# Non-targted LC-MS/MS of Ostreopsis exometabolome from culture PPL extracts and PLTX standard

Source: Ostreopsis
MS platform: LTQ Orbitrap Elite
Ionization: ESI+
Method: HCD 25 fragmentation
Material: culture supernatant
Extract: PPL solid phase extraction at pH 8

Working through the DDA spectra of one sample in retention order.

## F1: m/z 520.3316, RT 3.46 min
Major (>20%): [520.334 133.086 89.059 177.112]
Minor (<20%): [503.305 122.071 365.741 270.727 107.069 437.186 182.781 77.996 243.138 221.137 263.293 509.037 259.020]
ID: [M+NH4]+ of C22H46O12: undecaethylene glycol, OCCOCCOCCOCCOCCOCCOCCOCCOCCOCCOCCO. Class: Organooxygen compounds.
Peak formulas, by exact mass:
m/z 89.059 C4H9O2+ (piece *CCOCCO)
m/z 107.069 C4H11O3+ (piece *OCCOCCO)
m/z 177.112 C8H17O4+ (piece *CCOCCOCCOCCO)
m/z 221.137 C10H21O5+ (piece *CCOCCOCCOCCOCCO)
m/z 243.138 C16H19O2+
m/z 503.305 C22H47O12+
m/z 520.334 C22H50NO12+ (precursor)
Chance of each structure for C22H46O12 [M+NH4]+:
undecaethylene glycol, OCCOCCOCCOCCOCCOCCOCCOCCOCCOCCOCCO 93%
other 7%

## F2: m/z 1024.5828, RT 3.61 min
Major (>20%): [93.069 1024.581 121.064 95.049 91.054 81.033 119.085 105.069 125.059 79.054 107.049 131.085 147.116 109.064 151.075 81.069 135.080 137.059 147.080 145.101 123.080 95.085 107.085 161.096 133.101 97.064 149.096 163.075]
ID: The ion is C53H86NO18+.
Peak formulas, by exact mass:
m/z 79.054 C6H7+
m/z 81.033 C5H5O+
m/z 81.069 C6H9+
m/z 91.054 C7H7+
m/z 93.069 C7H9+
m/z 95.049 C6H7O+
m/z 95.085 C7H11+
m/z 97.064 C6H9O+
m/z 105.069 C8H9+
m/z 107.049 C7H7O+
m/z 107.085 C8H11+
m/z 109.064 C7H9O+
m/z 119.085 C9H11+
m/z 121.064 C8H9O+
m/z 123.080 C8H11O+
m/z 125.059 C7H9O2+
m/z 131.085 C10H11+
m/z 135.080 C9H11O+
m/z 137.059 C8H9O2+
m/z 145.101 C11H13+
m/z 147.080 C10H11O+
m/z 147.116 C11H15+
m/z 149.096 C10H13O+
m/z 151.075 C9H11O2+
m/z 161.096 C11H13O+
m/z 163.075 C10H11O2+
m/z 1024.581 C53H86NO18+ (precursor)

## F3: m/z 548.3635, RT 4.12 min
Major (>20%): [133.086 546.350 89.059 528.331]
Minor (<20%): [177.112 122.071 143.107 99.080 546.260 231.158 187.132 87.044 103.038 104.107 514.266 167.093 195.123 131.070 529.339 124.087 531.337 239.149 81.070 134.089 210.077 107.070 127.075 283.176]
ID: Likely formula C24H50O12 ([M+NH4]+, ion C24H54NO12+). Class: Organooxygen compounds.
Peak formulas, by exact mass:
m/z 81.070 C6H9+
m/z 87.044 C4H7O2+
m/z 89.059 C4H9O2+
m/z 99.080 C6H11O+
m/z 103.038 C4H7O3+
m/z 107.070 C4H11O3+
m/z 127.075 C7H11O2+
m/z 131.070 C6H11O3+
m/z 143.107 C8H15O2+
m/z 177.112 C8H17O4+
m/z 187.132 C10H19O3+
m/z 195.123 C8H19O5+
m/z 210.077 C10H12NO4+
m/z 231.158 C12H23O4+
m/z 239.149 C10H23O6+
m/z 283.176 C12H27O7+
m/z 531.337 C24H51O12+

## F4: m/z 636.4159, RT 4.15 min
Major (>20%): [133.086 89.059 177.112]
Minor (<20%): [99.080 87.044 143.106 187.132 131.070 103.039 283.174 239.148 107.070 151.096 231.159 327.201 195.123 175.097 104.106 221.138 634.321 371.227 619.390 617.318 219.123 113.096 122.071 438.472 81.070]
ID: Likely formula C28H58O14 ([M+NH4]+, ion C28H62NO14+).
Peak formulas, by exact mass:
m/z 87.044 C4H7O2+
m/z 89.059 C4H9O2+
m/z 99.080 C6H11O+
m/z 103.039 C4H7O3+
m/z 107.070 C4H11O3+
m/z 131.070 C6H11O3+
m/z 143.106 C8H15O2+
m/z 151.096 C6H15O4+
m/z 175.097 C8H15O4+
m/z 177.112 C8H17O4+
m/z 187.132 C10H19O3+
m/z 195.123 C8H19O5+
m/z 221.138 C10H21O5+
m/z 231.159 C12H23O4+
m/z 239.148 C10H23O6+
m/z 283.174 C12H27O7+
m/z 327.201 C14H31O8+

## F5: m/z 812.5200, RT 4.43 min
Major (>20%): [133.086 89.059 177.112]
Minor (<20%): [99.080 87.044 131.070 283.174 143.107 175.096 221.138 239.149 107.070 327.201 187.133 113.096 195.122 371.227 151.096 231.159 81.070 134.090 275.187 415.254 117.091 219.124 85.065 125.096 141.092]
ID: Likely formula C36H74O18 ([M+NH4]+, ion C36H78NO18+). Class: Organooxygen compounds.
Peak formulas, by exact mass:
m/z 87.044 C4H7O2+
m/z 89.059 C4H9O2+
m/z 99.080 C6H11O+
m/z 107.070 C4H11O3+
m/z 131.070 C6H11O3+
m/z 143.107 C8H15O2+
m/z 175.096 C8H15O4+
m/z 177.112 C8H17O4+
m/z 221.138 C10H21O5+
m/z 239.149 C10H23O6+
m/z 283.174 C12H27O7+
m/z 327.201 C14H31O8+
Chance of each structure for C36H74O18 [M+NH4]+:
CCC(COCCOCCOCCOCCOCCO)(COCCOCCOCCOCCOCCO)COCCOCCOCCOCCOCCO 30%
CCC(COCCOCCOCCOCCO)(COCCOCCOCCOCCO)COCCOCCOCCOCCOCCOCCOCCO (in silico) 5%
CCC(CO)(COCCOCCOCCOCCOCCOCCOCCO)COCCOCCOCCOCCOCCOCCOCCOCCO (in silico) 4%
other 61%

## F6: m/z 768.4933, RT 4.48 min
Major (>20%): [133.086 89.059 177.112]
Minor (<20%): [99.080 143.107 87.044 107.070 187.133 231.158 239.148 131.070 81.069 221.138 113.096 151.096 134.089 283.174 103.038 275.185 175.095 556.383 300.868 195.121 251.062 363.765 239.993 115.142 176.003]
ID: Likely formula C34H70O17 ([M+NH4]+, ion C34H74NO17+). Class: Organooxygen compounds.
Peak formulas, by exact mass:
m/z 81.069 C6H9+
m/z 87.044 C4H7O2+
m/z 89.059 C4H9O2+
m/z 99.080 C6H11O+
m/z 107.070 C4H11O3+
m/z 113.096 C7H13O+
m/z 131.070 C6H11O3+
m/z 143.107 C8H15O2+
m/z 177.112 C8H17O4+
m/z 187.133 C10H19O3+
m/z 221.138 C10H21O5+
m/z 231.158 C12H23O4+
m/z 239.148 C10H23O6+
Chance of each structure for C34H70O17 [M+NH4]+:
CCC(CO)(COCCOCCOCCOCCOCCOCCOCCO)COCCOCCOCCOCCOCCOCCOCCO (in silico) 7%
CCC(COCCOCCOCCOCCO)(COCCOCCOCCOCCOCCO)COCCOCCOCCOCCOCCO (in silico) 4%
other 89%

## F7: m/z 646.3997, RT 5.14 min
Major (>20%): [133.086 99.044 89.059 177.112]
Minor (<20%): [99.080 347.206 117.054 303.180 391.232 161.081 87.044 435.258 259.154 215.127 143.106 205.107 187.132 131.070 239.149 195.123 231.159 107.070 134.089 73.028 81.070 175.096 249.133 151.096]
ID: Likely formula C29H56O14 ([M+NH4]+, ion C29H60NO14+).
Peak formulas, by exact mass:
m/z 73.028 C3H5O2+
m/z 81.070 C6H9+
m/z 87.044 C4H7O2+
m/z 89.059 C4H9O2+
m/z 99.044 C5H7O2+
m/z 99.080 C6H11O+
m/z 107.070 C4H11O3+
m/z 117.054 C5H9O3+
m/z 131.070 C6H11O3+
m/z 143.106 C8H15O2+
m/z 151.096 C6H15O4+
m/z 161.081 C7H13O4+
m/z 175.096 C8H15O4+
m/z 177.112 C8H17O4+
m/z 187.132 C10H19O3+
m/z 195.123 C8H19O5+
m/z 205.107 C9H17O5+
m/z 215.127 C11H19O4+
m/z 231.159 C12H23O4+
m/z 239.149 C10H23O6+
m/z 249.133 C11H21O6+
m/z 259.154 C13H23O5+
m/z 303.180 C15H27O6+
m/z 347.206 C17H31O7+
Chance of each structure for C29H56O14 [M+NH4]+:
C#CCOCCOCCOCCOCCOCCOCCOCCOCCOCCOCCOCCOCCOCCO 21%
other 79%

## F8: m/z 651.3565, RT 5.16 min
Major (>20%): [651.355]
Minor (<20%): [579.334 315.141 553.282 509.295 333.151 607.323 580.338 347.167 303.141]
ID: Likely formula C29H56O14 ([M+Na]+, ion C29H56NaO14+). This ion alone may not settle the call.
Peak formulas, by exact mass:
m/z 315.141 C13H24NaO7+
m/z 333.151 C13H26NaO8+
m/z 651.355 C29H56NaO14+ (precursor)

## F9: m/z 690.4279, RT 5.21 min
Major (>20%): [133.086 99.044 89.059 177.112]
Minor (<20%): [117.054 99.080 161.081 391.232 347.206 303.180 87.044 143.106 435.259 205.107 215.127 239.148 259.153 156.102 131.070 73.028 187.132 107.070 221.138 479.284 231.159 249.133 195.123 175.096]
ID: Likely formula C31H60O15 ([M+NH4]+, ion C31H64NO15+).
Peak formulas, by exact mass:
m/z 73.028 C3H5O2+
m/z 87.044 C4H7O2+
m/z 89.059 C4H9O2+
m/z 99.044 C5H7O2+
m/z 99.080 C6H11O+
m/z 107.070 C4H11O3+
m/z 117.054 C5H9O3+
m/z 131.070 C6H11O3+
m/z 143.106 C8H15O2+
m/z 156.102 C8H14NO2+
m/z 161.081 C7H13O4+
m/z 175.096 C8H15O4+
m/z 177.112 C8H17O4+
m/z 187.132 C10H19O3+
m/z 195.123 C8H19O5+
m/z 205.107 C9H17O5+
m/z 215.127 C11H19O4+
m/z 221.138 C10H21O5+
m/z 231.159 C12H23O4+
m/z 239.148 C10H23O6+
m/z 249.133 C11H21O6+
m/z 259.153 C13H23O5+
m/z 303.180 C15H27O6+
m/z 347.206 C17H31O7+
Chance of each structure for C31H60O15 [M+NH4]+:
C#CCOCCOCCOCCOCCOCCOCCOCCOCCOCCOCCOCCOCCOCCOCCO 18%
C=CC(=O)OCCOCCOCCOCCOCCOCCOCCOCCOCCOCCOCCOCCOCCOCC 6%
other 76%

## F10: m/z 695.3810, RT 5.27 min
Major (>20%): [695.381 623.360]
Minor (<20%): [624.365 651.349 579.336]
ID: Likely formula C31H60O15 ([M+Na]+, ion C31H60NaO15+). This ion alone may not settle the call.

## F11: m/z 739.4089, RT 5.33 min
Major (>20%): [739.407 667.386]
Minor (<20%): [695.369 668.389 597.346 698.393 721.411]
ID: Likely formula C33H64O16 ([M+Na]+, ion C33H64NaO16+). This ion alone may not settle the call.

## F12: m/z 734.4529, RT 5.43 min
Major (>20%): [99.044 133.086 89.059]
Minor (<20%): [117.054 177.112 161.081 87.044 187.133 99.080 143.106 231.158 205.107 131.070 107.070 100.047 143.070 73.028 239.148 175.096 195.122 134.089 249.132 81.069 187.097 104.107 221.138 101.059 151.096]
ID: Likely formula C33H64O16 ([M+NH4]+, ion C33H68NO16+).
Peak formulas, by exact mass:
m/z 87.044 C4H7O2+
m/z 89.059 C4H9O2+
m/z 99.044 C5H7O2+
m/z 99.080 C6H11O+
m/z 107.070 C4H11O3+
m/z 117.054 C5H9O3+
m/z 131.070 C6H11O3+
m/z 143.106 C8H15O2+
m/z 161.081 C7H13O4+
m/z 177.112 C8H17O4+
m/z 187.133 C10H19O3+
m/z 205.107 C9H17O5+
m/z 231.158 C12H23O4+

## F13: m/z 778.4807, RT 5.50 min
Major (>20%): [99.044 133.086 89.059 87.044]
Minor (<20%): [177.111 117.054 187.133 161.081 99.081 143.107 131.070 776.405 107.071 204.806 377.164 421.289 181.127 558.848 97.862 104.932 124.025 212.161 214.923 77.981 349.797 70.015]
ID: Likely formula C35H68O17 ([M+NH4]+, ion C35H72NO17+).
Peak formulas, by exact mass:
m/z 87.044 C4H7O2+
m/z 89.059 C4H9O2+
m/z 99.044 C5H7O2+
m/z 99.081 C6H11O+
m/z 107.071 C4H11O3+
m/z 117.054 C5H9O3+
m/z 131.070 C6H11O3+
m/z 143.107 C8H15O2+
m/z 161.081 C7H13O4+
m/z 177.111 C8H17O4+
m/z 187.133 C10H19O3+
m/z 377.164 C13H29O12+
m/z 421.289 C32H37+
Chance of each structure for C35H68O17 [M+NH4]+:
C#CCOCCOCCOCCOCCOCCOCCOCCOCCOCCOCCOCCOCCOCCOCCOCCOCCO 16%
other 84%

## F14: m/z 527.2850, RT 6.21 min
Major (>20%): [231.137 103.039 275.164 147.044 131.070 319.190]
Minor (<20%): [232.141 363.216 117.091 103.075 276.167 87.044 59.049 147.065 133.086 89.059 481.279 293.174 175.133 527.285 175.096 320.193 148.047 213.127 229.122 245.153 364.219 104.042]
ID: Tentative composition C27H43O10+.
Peak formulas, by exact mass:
m/z 59.049 C3H7O+
m/z 87.044 C4H7O2+
m/z 89.059 C4H9O2+
m/z 103.039 C4H7O3+
m/z 103.075 C5H11O2+
m/z 117.091 C6H13O2+
m/z 131.070 C6H11O3+
m/z 147.044 C9H7O2+
m/z 147.065 C6H11O4+
m/z 175.096 C8H15O4+
m/z 175.133 C9H19O3+
m/z 213.127 C15H17O+
m/z 231.137 C15H19O2+
m/z 275.164 C17H23O3+
m/z 293.174 C17H25O4+
m/z 319.190 C19H27O4+
m/z 363.216 C21H31O5+
m/z 481.279 C26H41O8+
m/z 527.285 C27H43O10+ (precursor)

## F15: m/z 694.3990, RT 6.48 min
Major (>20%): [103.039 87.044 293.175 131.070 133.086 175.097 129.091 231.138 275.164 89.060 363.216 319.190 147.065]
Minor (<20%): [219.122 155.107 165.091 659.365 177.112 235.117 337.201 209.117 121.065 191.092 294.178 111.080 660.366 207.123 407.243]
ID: Likely formula C33H56O14 ([M+NH4]+, ion C33H60NO14+).
Peak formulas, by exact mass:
m/z 87.044 C4H7O2+
m/z 89.060 C4H9O2+
m/z 103.039 C4H7O3+
m/z 111.080 C7H11O+
m/z 121.065 C8H9O+
m/z 129.091 C7H13O2+
m/z 131.070 C6H11O3+
m/z 147.065 C6H11O4+
m/z 155.107 C9H15O2+
m/z 165.091 C10H13O2+
m/z 175.097 C8H15O4+
m/z 177.112 C8H17O4+
m/z 191.092 C8H15O5+
m/z 207.123 C9H19O5+
m/z 209.117 C12H17O3+
m/z 219.122 C10H19O5+
m/z 231.138 C15H19O2+
m/z 235.117 C10H19O6+
m/z 275.164 C17H23O3+
m/z 293.175 C17H25O4+
m/z 319.190 C19H27O4+
m/z 337.201 C19H29O5+
m/z 363.216 C21H31O5+
m/z 659.365 C33H55O13+

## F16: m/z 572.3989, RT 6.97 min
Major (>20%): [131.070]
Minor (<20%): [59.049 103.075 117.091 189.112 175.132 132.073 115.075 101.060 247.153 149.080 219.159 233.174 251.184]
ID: Likely formula C27H54O11 ([M+NH4]+, ion C27H58NO11+). Class: Organooxygen compounds.
Peak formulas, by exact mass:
m/z 59.049 C3H7O+
m/z 103.075 C5H11O2+
m/z 117.091 C6H13O2+
m/z 131.070 C6H11O3+
m/z 189.112 C9H17O4+
Chance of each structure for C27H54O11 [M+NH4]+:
CC(O)COC(C)COC(C)COC(C)COC(C)COC(C)COC(C)COC(C)COC(C)C(=O)O (in silico) 21%
CC(O)COC(C)COC(C)COC(C)C(=O)OC(C)COC(C)COC(C)COC(C)COC(C)CO 6%
CC(O)COC(C)COC(C)COC(C)COC(C)COC(C)COC(C)COC(C)COCCC(=O)O 4%
other 69%

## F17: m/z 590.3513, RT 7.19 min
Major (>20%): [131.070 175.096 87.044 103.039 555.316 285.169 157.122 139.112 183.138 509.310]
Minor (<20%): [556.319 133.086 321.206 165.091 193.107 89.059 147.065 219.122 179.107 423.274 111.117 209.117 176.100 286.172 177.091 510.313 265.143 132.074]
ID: Likely formula C29H48O11 ([M+NH4]+, ion C29H52NO11+).
Peak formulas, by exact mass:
m/z 87.044 C4H7O2+
m/z 89.059 C4H9O2+
m/z 103.039 C4H7O3+
m/z 111.117 C8H15+
m/z 131.070 C6H11O3+
m/z 139.112 C9H15O+
m/z 147.065 C6H11O4+
m/z 157.122 C9H17O2+
m/z 165.091 C10H13O2+
m/z 175.096 C8H15O4+
m/z 177.091 C11H13O2+
m/z 179.107 C11H15O2+
m/z 183.138 C11H19O2+
m/z 193.107 C8H17O5+
m/z 209.117 C12H17O3+
m/z 219.122 C10H19O5+
m/z 265.143 C15H21O4+
m/z 285.169 C15H25O5+
m/z 321.206 C19H29O4+
m/z 423.274 C24H39O6+
m/z 509.310 C28H45O8+
m/z 555.316 C29H47O10+

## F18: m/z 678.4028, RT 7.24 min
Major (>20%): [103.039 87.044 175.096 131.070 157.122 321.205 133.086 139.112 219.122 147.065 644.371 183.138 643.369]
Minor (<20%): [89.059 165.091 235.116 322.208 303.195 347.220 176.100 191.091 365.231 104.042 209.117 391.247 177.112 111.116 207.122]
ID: Likely formula C33H56O13 ([M+NH4]+, ion C33H60NO13+).
Peak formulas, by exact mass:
m/z 87.044 C4H7O2+
m/z 89.059 C4H9O2+
m/z 103.039 C4H7O3+
m/z 111.116 C8H15+
m/z 131.070 C6H11O3+
m/z 139.112 C9H15O+
m/z 147.065 C6H11O4+
m/z 157.122 C9H17O2+
m/z 165.091 C10H13O2+
m/z 175.096 C8H15O4+
m/z 177.112 C8H17O4+
m/z 183.138 C11H19O2+
m/z 191.091 C8H15O5+
m/z 207.122 C9H19O5+
m/z 209.117 C12H17O3+
m/z 219.122 C10H19O5+
m/z 235.116 C10H19O6+
m/z 303.195 C19H27O3+
m/z 321.205 C19H29O4+
m/z 347.220 C21H31O4+
m/z 365.231 C21H33O5+
m/z 643.369 C33H55O12+

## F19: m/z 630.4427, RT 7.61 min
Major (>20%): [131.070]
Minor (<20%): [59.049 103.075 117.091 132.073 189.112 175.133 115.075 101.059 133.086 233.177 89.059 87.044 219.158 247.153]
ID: Likely formula C30H60O12 ([M+NH4]+, ion C30H64NO12+).
Peak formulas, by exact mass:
m/z 59.049 C3H7O+
m/z 103.075 C5H11O2+
m/z 117.091 C6H13O2+
m/z 131.070 C6H11O3+
m/z 175.133 C9H19O3+
m/z 189.112 C9H17O4+
Chance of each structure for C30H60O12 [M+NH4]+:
CC(O)COC(C)COC(C)COC(C)COC(C)COC(C)COC(C)COC(C)COC(C)COC(C)C(=O)O (in silico) 11%
CC(O)COC(C)COC(C)COC(C)COC(C)COC(C)COC(C)COC(C)COC(C)COCCC(=O)O 4%
other 85%

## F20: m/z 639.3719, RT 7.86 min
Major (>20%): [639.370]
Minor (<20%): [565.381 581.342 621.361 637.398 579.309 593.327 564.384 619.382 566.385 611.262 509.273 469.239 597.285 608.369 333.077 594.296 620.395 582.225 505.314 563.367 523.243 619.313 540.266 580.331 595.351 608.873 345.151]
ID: Level 4: C39H47FN4O3 | [M+H]+.
Peak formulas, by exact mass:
m/z 345.151 C21H18FN4+
m/z 469.239 C29H30FN4O+
m/z 509.273 C34H36FNO2+•
m/z 540.266 C33H35FN3O3+
m/z 564.384 C37H48N4O+•
m/z 565.381 C38H48FN3+•
m/z 579.309 C36H40FN4O2+
m/z 580.331 C37H43FN3O2+
m/z 593.327 C37H42FN4O2+
m/z 621.361 C39H46FN4O2+
m/z 639.370 C39H48FN4O3+ (precursor)

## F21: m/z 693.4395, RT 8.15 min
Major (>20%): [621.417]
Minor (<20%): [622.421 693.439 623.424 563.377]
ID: Likely formula C33H66O13 ([M+Na]+, ion C33H66NaO13+). This ion alone may not settle the call.

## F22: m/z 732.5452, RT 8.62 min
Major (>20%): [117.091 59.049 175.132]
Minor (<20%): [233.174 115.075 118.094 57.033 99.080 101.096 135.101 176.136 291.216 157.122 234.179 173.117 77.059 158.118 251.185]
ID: [M+NH4]+ of C36H74O13: PPG (12), CC(O)COC(C)COC(C)COC(C)COC(C)COC(C)COC(C)COC(C)COC(C)COC(C)COC(C)COC(C)CO. Class: Organooxygen compounds.
Peak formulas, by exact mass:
m/z 57.033 C3H5O+
m/z 59.049 C3H7O+
m/z 99.080 C6H11O+
m/z 115.075 C6H11O2+
m/z 117.091 C6H13O2+
m/z 175.132 C9H19O3+
m/z 233.174 C12H25O4+
Chance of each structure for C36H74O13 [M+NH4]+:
PPG (12), CC(O)COC(C)COC(C)COC(C)COC(C)COC(C)COC(C)COC(C)COC(C)COC(C)COC(C)COC(C)CO 93%
other 7%
